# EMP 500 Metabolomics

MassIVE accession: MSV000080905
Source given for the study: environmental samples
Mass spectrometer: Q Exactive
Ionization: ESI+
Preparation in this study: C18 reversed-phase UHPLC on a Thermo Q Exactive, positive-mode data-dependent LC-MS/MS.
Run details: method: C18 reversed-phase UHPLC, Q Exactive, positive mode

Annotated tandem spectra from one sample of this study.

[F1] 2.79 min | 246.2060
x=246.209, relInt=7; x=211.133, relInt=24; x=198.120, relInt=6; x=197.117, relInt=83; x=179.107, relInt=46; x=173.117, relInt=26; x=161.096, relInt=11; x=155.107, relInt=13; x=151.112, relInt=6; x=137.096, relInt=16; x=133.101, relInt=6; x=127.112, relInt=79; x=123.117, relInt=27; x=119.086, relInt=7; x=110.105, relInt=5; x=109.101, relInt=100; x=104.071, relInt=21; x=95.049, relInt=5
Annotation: Composition C13H28NO3+; not identified further. Confidence 0.96.
Peak assignments: 246.209 = precursor; 173.117 = C9H17O3+ (loss of C4H11N); 151.112 = C10H15O+ (loss of C3H13NO2); 133.101 = C10H13+; 127.112 = C8H15O+; 123.117 = C9H15+; 119.086 = C9H11+; 109.101 = C8H13+; 95.049 = C6H7O+

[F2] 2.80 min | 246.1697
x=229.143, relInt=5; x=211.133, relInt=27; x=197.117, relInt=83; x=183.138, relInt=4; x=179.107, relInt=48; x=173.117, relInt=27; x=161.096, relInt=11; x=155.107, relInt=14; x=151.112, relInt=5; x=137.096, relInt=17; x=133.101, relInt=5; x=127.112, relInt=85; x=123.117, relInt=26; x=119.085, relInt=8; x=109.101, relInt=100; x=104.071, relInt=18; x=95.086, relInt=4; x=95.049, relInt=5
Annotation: Composition C12H24NO4+; not identified further. Confidence 1.00.
Peak assignments: 229.143 = C12H21O4+ (loss of NH3); 211.133 = C12H19O3+ (loss of H2O + NH3); 197.117 = C11H17O3+ (loss of CH7NO); 179.107 = C11H15O2+ (loss of CH9NO2); 173.117 = C9H17O3+ (loss of C3H7NO); 161.096 = C11H13O+ (loss of CH11NO3); 155.107 = C9H15O2+ (loss of C3H9NO2); 151.112 = C10H15O+ (loss of C2H9NO3); 137.096 = C9H13O+; 133.101 = C10H13+; 127.112 = C8H15O+; 123.117 = C9H15+; 119.085 = C9H11+; 109.101 = C8H13+; 95.086 = C7H11+; 95.049 = C6H7O+

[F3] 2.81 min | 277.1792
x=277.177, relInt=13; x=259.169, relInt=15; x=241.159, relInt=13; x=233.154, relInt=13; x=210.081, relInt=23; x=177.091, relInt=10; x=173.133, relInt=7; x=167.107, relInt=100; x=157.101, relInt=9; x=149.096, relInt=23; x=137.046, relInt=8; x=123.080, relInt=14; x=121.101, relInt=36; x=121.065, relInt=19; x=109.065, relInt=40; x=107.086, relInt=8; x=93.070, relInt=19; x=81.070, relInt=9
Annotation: Composition C17H25O3+; not identified further. Confidence 1.00.
Peak assignments: 277.177 = precursor; 259.169 = C17H23O2+ (loss of H2O); 241.159 = C17H21O+ (loss of 2 H2O); 233.154 = C15H21O2+ (loss of C2H4O); 177.091 = C11H13O2+; 173.133 = C13H17+; 167.107 = C10H15O2+; 157.101 = C12H13+; 149.096 = C10H13O+; 123.080 = C8H11O+; 121.101 = C9H13+; 121.065 = C8H9O+; 109.065 = C7H9O+; 107.086 = C8H11+; 93.070 = C7H9+; 81.070 = C6H9+

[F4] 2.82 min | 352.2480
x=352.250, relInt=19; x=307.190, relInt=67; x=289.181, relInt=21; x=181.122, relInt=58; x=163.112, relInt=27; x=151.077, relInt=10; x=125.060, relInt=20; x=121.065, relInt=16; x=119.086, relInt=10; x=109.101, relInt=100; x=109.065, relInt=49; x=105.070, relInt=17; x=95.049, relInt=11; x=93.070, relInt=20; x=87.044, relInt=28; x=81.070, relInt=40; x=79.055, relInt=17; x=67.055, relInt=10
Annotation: Composition C20H34NO4+; not identified further. Confidence 1.00.
Peak assignments: 352.250 = precursor; 307.190 = C18H27O4+ (loss of C2H7N); 289.181 = C18H25O3+ (loss of C2H9NO); 181.122 = C11H17O2+; 163.112 = C11H15O+; 125.060 = C7H9O2+; 121.065 = C8H9O+; 119.086 = C9H11+; 109.101 = C8H13+; 109.065 = C7H9O+; 105.070 = C8H9+; 95.049 = C6H7O+; 93.070 = C7H9+; 87.044 = C4H7O2+; 81.070 = C6H9+; 79.055 = C6H7+; 67.055 = C5H7+

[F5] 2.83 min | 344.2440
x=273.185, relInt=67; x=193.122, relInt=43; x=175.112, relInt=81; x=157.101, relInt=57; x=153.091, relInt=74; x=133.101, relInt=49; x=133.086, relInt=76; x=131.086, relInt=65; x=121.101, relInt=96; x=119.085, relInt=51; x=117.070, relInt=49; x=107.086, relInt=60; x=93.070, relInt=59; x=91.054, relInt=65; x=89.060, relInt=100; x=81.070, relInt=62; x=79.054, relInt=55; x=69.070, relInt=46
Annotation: C18H34NO5+; most likely C18H30O5 as [M+NH4]+. No structure assigned. Confidence 0.91.
Peak assignments: 273.185 = C18H25O2+ (loss of H9NO3); 175.112 = C12H15O+; 157.101 = C12H13+; 153.091 = C9H13O2+; 133.101 = C10H13+; 131.086 = C10H11+; 121.101 = C9H13+; 119.085 = C9H11+; 117.070 = C9H9+; 107.086 = C8H11+; 93.070 = C7H9+; 91.054 = C7H7+; 81.070 = C6H9+; 79.054 = C6H7+; 69.070 = C5H9+

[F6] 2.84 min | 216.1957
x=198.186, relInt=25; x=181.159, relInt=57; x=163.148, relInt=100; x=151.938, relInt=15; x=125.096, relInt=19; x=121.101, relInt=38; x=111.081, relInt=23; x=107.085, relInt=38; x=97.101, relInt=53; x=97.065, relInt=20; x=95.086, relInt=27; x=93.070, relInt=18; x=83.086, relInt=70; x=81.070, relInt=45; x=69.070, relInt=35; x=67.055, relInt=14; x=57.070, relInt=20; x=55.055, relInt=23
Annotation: Composition C12H26NO2+; not identified further. Confidence 1.00.
Peak assignments: 198.186 = C12H24NO+ (loss of H2O); 181.159 = C12H21O+ (loss of H2O + NH3); 163.148 = C12H19+ (loss of 2 H2O + NH3); 121.101 = C9H13+ (loss of C3H13NO2); 111.081 = C7H11O+; 107.085 = C8H11+; 97.101 = C7H13+; 97.065 = C6H9O+; 95.086 = C7H11+; 93.070 = C7H9+; 83.086 = C6H11+; 81.070 = C6H9+; 69.070 = C5H9+; 67.055 = C5H7+; 57.070 = C4H9+; 55.055 = C4H7+

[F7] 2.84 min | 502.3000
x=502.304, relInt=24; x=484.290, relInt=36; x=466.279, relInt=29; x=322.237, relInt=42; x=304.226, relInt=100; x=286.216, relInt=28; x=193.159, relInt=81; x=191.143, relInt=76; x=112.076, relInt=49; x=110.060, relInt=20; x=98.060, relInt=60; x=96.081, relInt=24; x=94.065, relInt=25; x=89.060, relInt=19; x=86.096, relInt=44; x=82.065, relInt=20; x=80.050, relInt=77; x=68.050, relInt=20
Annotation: C25H44NO9+; most likely C25H43NO9 as [M+H]+. No structure assigned. Confidence 0.94.
Peak assignments: 502.304 = precursor; 484.290 = C25H42NO8+ (loss of H2O); 466.279 = C25H40NO7+ (loss of 2 H2O); 322.237 = C19H32NO3+; 304.226 = C19H30NO2+; 193.159 = C13H21O+; 191.143 = C13H19O+; 112.076 = C6H10NO+; 110.060 = C6H8NO+; 98.060 = C5H8NO+; 96.081 = C6H10N+; 94.065 = C6H8N+; 89.060 = C4H9O2+; 86.096 = C5H12N+; 82.065 = C5H8N+; 80.050 = C5H6N+; 68.050 = C4H6N+

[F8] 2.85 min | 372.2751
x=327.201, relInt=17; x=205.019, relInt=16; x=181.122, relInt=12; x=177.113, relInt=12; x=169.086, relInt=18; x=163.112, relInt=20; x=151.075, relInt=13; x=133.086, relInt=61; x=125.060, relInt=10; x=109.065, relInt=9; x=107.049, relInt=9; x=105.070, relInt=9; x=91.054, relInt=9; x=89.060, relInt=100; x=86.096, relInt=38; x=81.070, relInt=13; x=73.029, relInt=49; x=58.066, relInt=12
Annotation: Composition C20H38NO5+; not identified further. Confidence 0.93.
Peak assignments: 181.122 = C11H17O2+; 169.086 = C9H13O3+; 163.112 = C11H15O+; 151.075 = C9H11O2+; 125.060 = C7H9O2+; 109.065 = C7H9O+; 107.049 = C7H7O+; 105.070 = C8H9+; 91.054 = C7H7+; 81.070 = C6H9+; 73.029 = C3H5O2+

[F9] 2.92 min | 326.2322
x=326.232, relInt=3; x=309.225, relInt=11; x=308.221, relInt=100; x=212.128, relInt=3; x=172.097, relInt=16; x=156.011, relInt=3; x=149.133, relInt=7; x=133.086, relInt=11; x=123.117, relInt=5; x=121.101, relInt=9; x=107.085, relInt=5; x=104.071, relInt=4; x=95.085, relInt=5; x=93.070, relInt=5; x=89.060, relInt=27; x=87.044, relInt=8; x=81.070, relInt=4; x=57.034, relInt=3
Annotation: Composition C18H32NO4+; not identified further. Confidence 1.00.
Peak assignments: 326.232 = precursor; 308.221 = C18H30NO3+ (loss of H2O); 172.097 = C8H14NO3+; 149.133 = C11H17+; 123.117 = C9H15+; 121.101 = C9H13+; 107.085 = C8H11+; 95.085 = C7H11+; 93.070 = C7H9+; 87.044 = C4H7O2+

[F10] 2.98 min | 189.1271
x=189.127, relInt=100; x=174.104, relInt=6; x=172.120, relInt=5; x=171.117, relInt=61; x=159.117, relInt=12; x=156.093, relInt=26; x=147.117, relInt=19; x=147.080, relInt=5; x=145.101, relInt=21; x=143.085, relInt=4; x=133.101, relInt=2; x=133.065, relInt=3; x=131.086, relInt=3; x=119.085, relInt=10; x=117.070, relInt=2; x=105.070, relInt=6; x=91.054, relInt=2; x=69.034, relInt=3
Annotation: Composition C13H17O+; not identified further. Confidence 1.00.
Peak assignments: 189.127 = precursor; 171.117 = C13H15+ (loss of H2O); 159.117 = C12H15+ (loss of CH2O); 156.093 = C12H12+•; 147.117 = C11H15+ (loss of C2H2O); 147.080 = C10H11O+ (loss of C3H6); 145.101 = C11H13+ (loss of C2H4O); 143.085 = C11H11+ (loss of C2H6O); 133.065 = C9H9O+ (loss of C4H8); 131.086 = C10H11+ (loss of C3H6O); 119.085 = C9H11+ (loss of C4H6O); 105.070 = C8H9+ (loss of C5H8O); 69.034 = C4H5O+

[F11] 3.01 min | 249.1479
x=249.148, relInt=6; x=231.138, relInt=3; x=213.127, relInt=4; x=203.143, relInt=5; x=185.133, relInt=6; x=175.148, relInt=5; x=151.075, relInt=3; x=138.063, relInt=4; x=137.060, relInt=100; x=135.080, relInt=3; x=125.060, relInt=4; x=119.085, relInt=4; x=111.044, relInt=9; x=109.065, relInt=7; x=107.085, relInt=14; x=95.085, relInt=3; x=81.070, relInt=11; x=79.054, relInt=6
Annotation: C15H21O3+; most likely C15H20O3 as [M+H]+. No structure assigned. Confidence 0.79.
Peak assignments: 249.148 = precursor; 203.143 = C14H19O+ (loss of CH2O2); 185.133 = C14H17+ (loss of CH2O2 + H2O); 175.148 = C13H19+ (loss of C2H2O3); 137.060 = C8H9O2+; 125.060 = C7H9O2+; 111.044 = C6H7O2+; 109.065 = C7H9O+; 107.085 = C8H11+; 81.070 = C6H9+; 79.054 = C6H7+

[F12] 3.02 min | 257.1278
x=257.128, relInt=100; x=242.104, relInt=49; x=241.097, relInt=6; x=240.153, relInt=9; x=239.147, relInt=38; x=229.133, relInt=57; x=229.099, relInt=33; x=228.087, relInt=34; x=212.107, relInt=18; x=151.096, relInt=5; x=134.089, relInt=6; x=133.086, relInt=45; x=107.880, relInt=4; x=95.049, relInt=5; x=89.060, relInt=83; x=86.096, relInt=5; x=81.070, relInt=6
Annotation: Composition C15H17N2O2+; not identified further. Confidence 1.00.
Peak assignments: 257.128 = precursor; 242.104 = C14H14N2O2+•; 241.097 = C14H13N2O2+ (loss of CH4); 229.133 = C14H17N2O+ (loss of CO); 212.107 = C14H14NO+ (loss of CH3NO); 95.049 = C6H7O+; 86.096 = C5H12N+; 81.070 = C6H9+

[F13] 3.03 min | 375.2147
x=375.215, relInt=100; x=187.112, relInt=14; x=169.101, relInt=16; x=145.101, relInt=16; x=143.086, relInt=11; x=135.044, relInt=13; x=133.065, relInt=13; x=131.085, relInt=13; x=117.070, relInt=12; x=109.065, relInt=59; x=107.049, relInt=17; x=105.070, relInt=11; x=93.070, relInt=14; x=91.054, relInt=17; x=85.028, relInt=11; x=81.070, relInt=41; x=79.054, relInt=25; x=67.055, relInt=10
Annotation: Composition C22H31O5+; not identified further. Confidence 1.00.
Peak assignments: 375.215 = precursor; 187.112 = C13H15O+; 169.101 = C13H13+; 145.101 = C11H13+; 143.086 = C11H11+; 135.044 = C8H7O2+; 133.065 = C9H9O+; 131.085 = C10H11+; 117.070 = C9H9+; 109.065 = C7H9O+; 107.049 = C7H7O+; 105.070 = C8H9+; 93.070 = C7H9+; 91.054 = C7H7+; 85.028 = C4H5O2+; 81.070 = C6H9+; 79.054 = C6H7+; 67.055 = C5H7+

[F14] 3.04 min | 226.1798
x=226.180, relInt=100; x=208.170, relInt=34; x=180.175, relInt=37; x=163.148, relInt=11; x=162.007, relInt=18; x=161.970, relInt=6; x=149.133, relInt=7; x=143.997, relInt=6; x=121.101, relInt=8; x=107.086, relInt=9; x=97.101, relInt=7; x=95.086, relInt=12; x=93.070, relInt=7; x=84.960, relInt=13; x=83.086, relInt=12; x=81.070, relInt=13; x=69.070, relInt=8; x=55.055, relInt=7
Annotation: Composition C13H24NO2+; not identified further. Confidence 1.00.
Peak assignments: 226.180 = precursor; 208.170 = C13H22NO+ (loss of H2O); 180.175 = C12H22N+ (loss of CH2O2); 163.148 = C12H19+ (loss of CH5NO2); 149.133 = C11H17+ (loss of C2H7NO2); 121.101 = C9H13+; 107.086 = C8H11+; 97.101 = C7H13+; 95.086 = C7H11+; 93.070 = C7H9+; 83.086 = C6H11+; 81.070 = C6H9+; 69.070 = C5H9+; 55.055 = C4H7+

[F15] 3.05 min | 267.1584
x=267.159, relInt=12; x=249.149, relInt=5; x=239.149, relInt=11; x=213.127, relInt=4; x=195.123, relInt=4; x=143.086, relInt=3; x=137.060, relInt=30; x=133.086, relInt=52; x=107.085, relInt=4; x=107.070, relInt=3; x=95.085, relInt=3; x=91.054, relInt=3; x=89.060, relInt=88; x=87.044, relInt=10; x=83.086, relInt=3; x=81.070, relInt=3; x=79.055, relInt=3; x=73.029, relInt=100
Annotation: Best ion formula, uncertain: C15H23O4+. Confidence 0.50.
Peak assignments: 267.159 = precursor; 249.149 = C15H21O3+ (loss of H2O); 137.060 = C8H9O2+; 107.085 = C8H11+; 87.044 = C4H7O2+; 73.029 = C3H5O2+

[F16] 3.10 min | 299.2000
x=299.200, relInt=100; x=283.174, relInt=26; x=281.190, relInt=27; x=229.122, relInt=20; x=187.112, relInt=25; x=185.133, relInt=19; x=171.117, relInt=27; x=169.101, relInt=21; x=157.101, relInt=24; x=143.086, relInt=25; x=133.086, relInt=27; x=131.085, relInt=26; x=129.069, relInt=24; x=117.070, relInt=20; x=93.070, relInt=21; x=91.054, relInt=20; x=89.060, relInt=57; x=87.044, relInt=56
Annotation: Composition C20H27O2+; not identified further. Confidence 1.00.
Peak assignments: 299.200 = precursor; 281.190 = C20H25O+ (loss of H2O); 229.122 = C15H17O2+ (loss of C5H10); 187.112 = C13H15O+; 185.133 = C14H17+; 171.117 = C13H15+; 169.101 = C13H13+; 157.101 = C12H13+; 143.086 = C11H11+; 131.085 = C10H11+; 129.069 = C10H9+; 117.070 = C9H9+; 93.070 = C7H9+; 91.054 = C7H7+; 87.044 = C4H7O2+

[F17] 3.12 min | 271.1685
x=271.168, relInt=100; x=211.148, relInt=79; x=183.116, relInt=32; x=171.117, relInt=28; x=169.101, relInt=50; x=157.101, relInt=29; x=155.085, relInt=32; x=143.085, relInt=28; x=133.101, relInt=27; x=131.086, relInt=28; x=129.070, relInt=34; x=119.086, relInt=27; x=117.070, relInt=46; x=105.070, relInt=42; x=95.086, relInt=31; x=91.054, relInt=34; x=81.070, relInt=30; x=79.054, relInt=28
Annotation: Composition C18H23O2+; not identified further. Confidence 1.00.
Peak assignments: 271.168 = precursor; 211.148 = C16H19+ (loss of C2H4O2); 183.116 = C14H15+ (loss of C4H8O2); 171.117 = C13H15+; 169.101 = C13H13+; 157.101 = C12H13+; 155.085 = C12H11+; 143.085 = C11H11+; 133.101 = C10H13+; 131.086 = C10H11+; 129.070 = C10H9+; 119.086 = C9H11+; 117.070 = C9H9+; 105.070 = C8H9+; 95.086 = C7H11+; 91.054 = C7H7+; 81.070 = C6H9+; 79.054 = C6H7+

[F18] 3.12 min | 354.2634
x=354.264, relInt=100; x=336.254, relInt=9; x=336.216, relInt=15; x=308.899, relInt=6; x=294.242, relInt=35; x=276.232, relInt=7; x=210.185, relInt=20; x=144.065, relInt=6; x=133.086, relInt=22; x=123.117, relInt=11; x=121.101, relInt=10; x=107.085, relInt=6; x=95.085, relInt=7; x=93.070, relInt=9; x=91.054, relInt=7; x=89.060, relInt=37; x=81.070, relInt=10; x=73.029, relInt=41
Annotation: Composition C20H36NO4+; not identified further. Confidence 0.99.
Peak assignments: 354.264 = precursor; 336.254 = C20H34NO3+ (loss of H2O); 294.242 = C18H32NO2+ (loss of C2H4O2); 276.232 = C18H30NO+ (loss of C2H6O3); 210.185 = C13H24NO+; 144.065 = C6H10NO3+; 123.117 = C9H15+; 121.101 = C9H13+; 107.085 = C8H11+; 95.085 = C7H11+; 93.070 = C7H9+; 91.054 = C7H7+; 81.070 = C6H9+; 73.029 = C3H5O2+

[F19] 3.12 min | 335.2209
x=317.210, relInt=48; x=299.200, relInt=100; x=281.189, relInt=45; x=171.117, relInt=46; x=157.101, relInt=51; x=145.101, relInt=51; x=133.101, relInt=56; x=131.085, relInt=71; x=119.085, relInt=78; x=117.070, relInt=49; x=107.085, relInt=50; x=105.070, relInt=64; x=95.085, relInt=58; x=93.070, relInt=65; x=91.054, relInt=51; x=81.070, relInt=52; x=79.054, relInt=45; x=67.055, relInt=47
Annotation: C20H31O4+; most likely C20H30O4 as [M+H]+. No structure assigned. Confidence 0.85.
Peak assignments: 317.210 = C20H29O3+ (loss of H2O); 299.200 = C20H27O2+ (loss of 2 H2O); 281.189 = C20H25O+ (loss of 3 H2O); 171.117 = C13H15+; 157.101 = C12H13+; 145.101 = C11H13+; 133.101 = C10H13+; 131.085 = C10H11+; 119.085 = C9H11+; 117.070 = C9H9+; 107.085 = C8H11+; 105.070 = C8H9+; 95.085 = C7H11+; 93.070 = C7H9+; 91.054 = C7H7+; 81.070 = C6H9+; 79.054 = C6H7+; 67.055 = C5H7+

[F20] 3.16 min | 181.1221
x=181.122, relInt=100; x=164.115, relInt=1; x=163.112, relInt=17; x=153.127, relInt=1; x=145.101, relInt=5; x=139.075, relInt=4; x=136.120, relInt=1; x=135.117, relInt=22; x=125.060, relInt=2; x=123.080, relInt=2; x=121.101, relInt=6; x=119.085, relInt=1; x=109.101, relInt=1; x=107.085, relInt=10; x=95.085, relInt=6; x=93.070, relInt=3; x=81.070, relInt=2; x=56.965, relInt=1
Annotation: Level 2: Dihydroactinidiolide | C11H16O2 | [M+H]+ | CC1(C)CCCC2(C)OC(=O)C=C12.
Peak assignments: 181.122 = precursor; 163.112 = C11H15O+ (loss of H2O); 153.127 = C10H17O+ (loss of CO); 145.101 = C11H13+ (loss of 2 H2O); 139.075 = C8H11O2+ (loss of C3H6); 135.117 = C10H15+ (loss of CH2O2); 125.060 = C7H9O2+ (loss of C4H8); 123.080 = C8H11O+ (loss of C3H6O); 121.101 = C9H13+ (loss of C2H4O2); 119.085 = C9H11+ (loss of C2H6O2); 109.101 = C8H13+ (loss of C3H4O2); 107.085 = C8H11+ (loss of C3H6O2); 95.085 = C7H11+ (loss of C4H6O2); 93.070 = C7H9+ (loss of C4H8O2); 81.070 = C6H9+

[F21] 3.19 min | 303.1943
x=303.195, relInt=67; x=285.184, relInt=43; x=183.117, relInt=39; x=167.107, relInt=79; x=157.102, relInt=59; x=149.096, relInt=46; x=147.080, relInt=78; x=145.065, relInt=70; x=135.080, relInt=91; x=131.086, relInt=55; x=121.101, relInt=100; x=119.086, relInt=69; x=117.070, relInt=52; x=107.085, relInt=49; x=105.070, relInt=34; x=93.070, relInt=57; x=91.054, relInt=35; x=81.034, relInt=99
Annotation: Composition C19H27O3+; not identified further. Confidence 0.99.
Peak assignments: 303.195 = precursor; 285.184 = C19H25O2+ (loss of H2O); 183.117 = C14H15+; 167.107 = C10H15O2+; 157.102 = C12H13+; 149.096 = C10H13O+; 147.080 = C10H11O+; 145.065 = C10H9O+; 135.080 = C9H11O+; 131.086 = C10H11+; 121.101 = C9H13+; 119.086 = C9H11+; 117.070 = C9H9+; 107.085 = C8H11+; 105.070 = C8H9+; 93.070 = C7H9+; 91.054 = C7H7+; 81.034 = C5H5O+

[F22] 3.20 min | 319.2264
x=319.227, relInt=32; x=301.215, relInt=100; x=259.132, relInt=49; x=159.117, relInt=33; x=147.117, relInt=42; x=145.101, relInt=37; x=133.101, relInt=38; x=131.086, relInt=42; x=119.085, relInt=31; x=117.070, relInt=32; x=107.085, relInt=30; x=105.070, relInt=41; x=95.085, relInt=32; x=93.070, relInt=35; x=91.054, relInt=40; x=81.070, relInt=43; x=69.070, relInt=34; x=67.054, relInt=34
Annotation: Composition C20H31O3+; not identified further. Confidence 1.00.
Peak assignments: 319.227 = precursor; 301.215 = C20H29O2+ (loss of H2O); 159.117 = C12H15+; 147.117 = C11H15+; 145.101 = C11H13+; 133.101 = C10H13+; 131.086 = C10H11+; 119.085 = C9H11+; 117.070 = C9H9+; 107.085 = C8H11+; 105.070 = C8H9+; 95.085 = C7H11+; 93.070 = C7H9+; 91.054 = C7H7+; 81.070 = C6H9+; 69.070 = C5H9+; 67.054 = C5H7+
Candidates for C20H32O4 [M+H-H2O]+, with the chance of each: Prostaglandin A1, CCCCCC(O)C=CC1C=CC(=O)C1CCCCCCC(=O)O (43%); not listed (57%)

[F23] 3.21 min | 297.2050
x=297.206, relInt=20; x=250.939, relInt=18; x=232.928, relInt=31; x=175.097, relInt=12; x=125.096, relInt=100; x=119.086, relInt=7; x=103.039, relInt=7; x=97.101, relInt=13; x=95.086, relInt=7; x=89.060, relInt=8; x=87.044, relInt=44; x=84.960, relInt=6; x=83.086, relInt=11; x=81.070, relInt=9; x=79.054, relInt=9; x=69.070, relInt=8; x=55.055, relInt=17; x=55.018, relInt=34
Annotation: Best ion formula, uncertain: C17H29O4+. Confidence 0.89.
Peak assignments: 297.206 = precursor; 175.097 = C8H15O4+; 125.096 = C8H13O+; 119.086 = C9H11+; 103.039 = C4H7O3+; 97.101 = C7H13+; 95.086 = C7H11+; 87.044 = C4H7O2+; 83.086 = C6H11+; 81.070 = C6H9+; 79.054 = C6H7+; 69.070 = C5H9+; 55.055 = C4H7+; 55.018 = C3H3O+
Candidates for C17H28O4 [M+H]+, with the chance of each: COC(=O)OCC=C(C)CCC=C(C)CCC1OC1(C)C (14%); CC(=O)OCC=C(C)CCC=C(C)CCC(=O)C(C)(C)O (7%); O=C1CCC(CCOCOCCC2CCC(=O)CC2)CC1 (5%); not listed (74%)

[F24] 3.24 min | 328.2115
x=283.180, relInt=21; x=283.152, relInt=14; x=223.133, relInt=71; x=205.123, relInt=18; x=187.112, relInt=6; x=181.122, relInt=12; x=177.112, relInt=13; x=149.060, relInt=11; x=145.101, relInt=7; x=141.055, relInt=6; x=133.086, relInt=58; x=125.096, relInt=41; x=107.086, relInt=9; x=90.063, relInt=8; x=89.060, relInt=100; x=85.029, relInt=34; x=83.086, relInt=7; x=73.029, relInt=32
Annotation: C17H30NO5+; most likely C17H26O5 as [M+NH4]+. No structure assigned. Confidence 0.93.
Peak assignments: 223.133 = C13H19O3+; 181.122 = C11H17O2+; 149.060 = C9H9O2+; 145.101 = C11H13+; 141.055 = C7H9O3+; 125.096 = C8H13O+; 107.086 = C8H11+; 85.029 = C4H5O2+; 83.086 = C6H11+; 73.029 = C3H5O2+

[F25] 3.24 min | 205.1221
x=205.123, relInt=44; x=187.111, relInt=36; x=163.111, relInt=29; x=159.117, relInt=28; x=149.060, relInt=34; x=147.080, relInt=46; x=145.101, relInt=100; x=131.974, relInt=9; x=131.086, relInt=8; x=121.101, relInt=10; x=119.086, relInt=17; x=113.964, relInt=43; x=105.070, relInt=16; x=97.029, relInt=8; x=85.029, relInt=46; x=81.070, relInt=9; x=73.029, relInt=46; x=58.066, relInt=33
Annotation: Composition C13H17O2+; not identified further. Confidence 0.99.
Peak assignments: 205.123 = precursor; 187.111 = C13H15O+ (loss of H2O); 163.111 = C11H15O+ (loss of C2H2O); 159.117 = C12H15+ (loss of CH2O2); 149.060 = C9H9O2+ (loss of C4H8); 147.080 = C10H11O+ (loss of C3H6O); 145.101 = C11H13+ (loss of C2H4O2); 131.086 = C10H11+ (loss of C3H6O2); 121.101 = C9H13+ (loss of C4H4O2); 119.086 = C9H11+ (loss of C4H6O2); 105.070 = C8H9+; 97.029 = C5H5O2+; 85.029 = C4H5O2+; 81.070 = C6H9+; 73.029 = C3H5O2+
Candidates, with the chance of each: CC=CC=CC=CC=CC(O)=CC(C)=O as [M+H]+ (in silico) (10%); CC(=O)C=C=C1C(C)=CC(=O)CC1(C)C as [M+H]+ (8%); Heteroplexisolide E, CC(=O)CCC=C1CC(C=C(C)C)OC1=O as [M+H-H2O]+ (4%); not listed (78%)

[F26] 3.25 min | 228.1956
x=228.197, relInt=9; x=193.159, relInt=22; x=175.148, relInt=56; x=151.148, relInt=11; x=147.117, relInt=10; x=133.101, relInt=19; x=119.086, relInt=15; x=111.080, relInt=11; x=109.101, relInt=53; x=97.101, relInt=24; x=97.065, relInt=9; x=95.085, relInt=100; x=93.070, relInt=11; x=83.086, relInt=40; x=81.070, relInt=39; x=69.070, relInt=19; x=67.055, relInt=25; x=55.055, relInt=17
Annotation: Composition C13H26NO2+; not identified further. Confidence 1.00.
Peak assignments: 228.197 = precursor; 193.159 = C13H21O+ (loss of H2O + NH3); 175.148 = C13H19+ (loss of 2 H2O + NH3); 151.148 = C11H19+ (loss of C2H7NO2); 147.117 = C11H15+ (loss of C2H11NO2); 133.101 = C10H13+ (loss of C3H13NO2); 119.086 = C9H11+; 111.080 = C7H11O+; 109.101 = C8H13+; 97.101 = C7H13+; 97.065 = C6H9O+; 95.085 = C7H11+; 93.070 = C7H9+; 83.086 = C6H11+; 81.070 = C6H9+; 69.070 = C5H9+; 67.055 = C5H7+; 55.055 = C4H7+

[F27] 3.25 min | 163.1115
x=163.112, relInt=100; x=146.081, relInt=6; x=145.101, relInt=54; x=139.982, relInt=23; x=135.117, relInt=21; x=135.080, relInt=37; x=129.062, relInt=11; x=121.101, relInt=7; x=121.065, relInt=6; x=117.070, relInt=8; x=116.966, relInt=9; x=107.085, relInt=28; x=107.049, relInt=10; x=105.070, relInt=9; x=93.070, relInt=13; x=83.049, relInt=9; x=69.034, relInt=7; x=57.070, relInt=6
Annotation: Composition C11H15O+; not identified further. Confidence 1.00.
Peak assignments: 163.112 = precursor; 145.101 = C11H13+ (loss of H2O); 135.117 = C10H15+ (loss of CO); 135.080 = C9H11O+ (loss of C2H4); 121.101 = C9H13+ (loss of C2H2O); 121.065 = C8H9O+ (loss of C3H6); 117.070 = C9H9+ (loss of C2H6O); 107.085 = C8H11+ (loss of C3H4O); 107.049 = C7H7O+ (loss of C4H8); 105.070 = C8H9+ (loss of C3H6O); 93.070 = C7H9+ (loss of C4H6O); 83.049 = C5H7O+ (loss of C6H8); 69.034 = C4H5O+ (loss of C7H10); 57.070 = C4H9+

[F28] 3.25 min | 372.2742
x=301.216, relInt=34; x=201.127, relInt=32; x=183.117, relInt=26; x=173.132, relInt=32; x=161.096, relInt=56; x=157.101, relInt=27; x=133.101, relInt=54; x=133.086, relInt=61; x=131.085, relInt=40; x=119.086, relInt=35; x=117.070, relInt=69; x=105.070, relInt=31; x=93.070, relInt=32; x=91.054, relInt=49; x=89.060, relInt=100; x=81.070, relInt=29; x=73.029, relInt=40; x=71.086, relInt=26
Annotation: C20H38NO5+; most likely C20H34O5 as [M+NH4]+. No structure assigned. Confidence 0.92.
Peak assignments: 301.216 = C20H29O2+ (loss of H9NO3); 201.127 = C14H17O+; 183.117 = C14H15+; 173.132 = C13H17+; 161.096 = C11H13O+; 157.101 = C12H13+; 133.101 = C10H13+; 131.085 = C10H11+; 119.086 = C9H11+; 117.070 = C9H9+; 105.070 = C8H9+; 93.070 = C7H9+; 91.054 = C7H7+; 81.070 = C6H9+; 73.029 = C3H5O2+; 71.086 = C5H11+

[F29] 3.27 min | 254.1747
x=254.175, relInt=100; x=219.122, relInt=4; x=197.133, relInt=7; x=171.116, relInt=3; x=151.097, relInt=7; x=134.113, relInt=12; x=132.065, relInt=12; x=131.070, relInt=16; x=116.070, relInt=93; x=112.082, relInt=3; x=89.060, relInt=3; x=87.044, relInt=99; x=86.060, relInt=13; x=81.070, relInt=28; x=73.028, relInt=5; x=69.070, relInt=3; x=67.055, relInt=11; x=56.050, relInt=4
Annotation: Composition C14H24NO3+; not identified further. Confidence 0.98.
Peak assignments: 254.175 = precursor; 132.065 = C5H10NO3+; 131.070 = C6H11O3+; 116.070 = C5H10NO2+; 87.044 = C4H7O2+; 86.060 = C4H8NO+; 81.070 = C6H9+; 73.028 = C3H5O2+; 67.055 = C5H7+
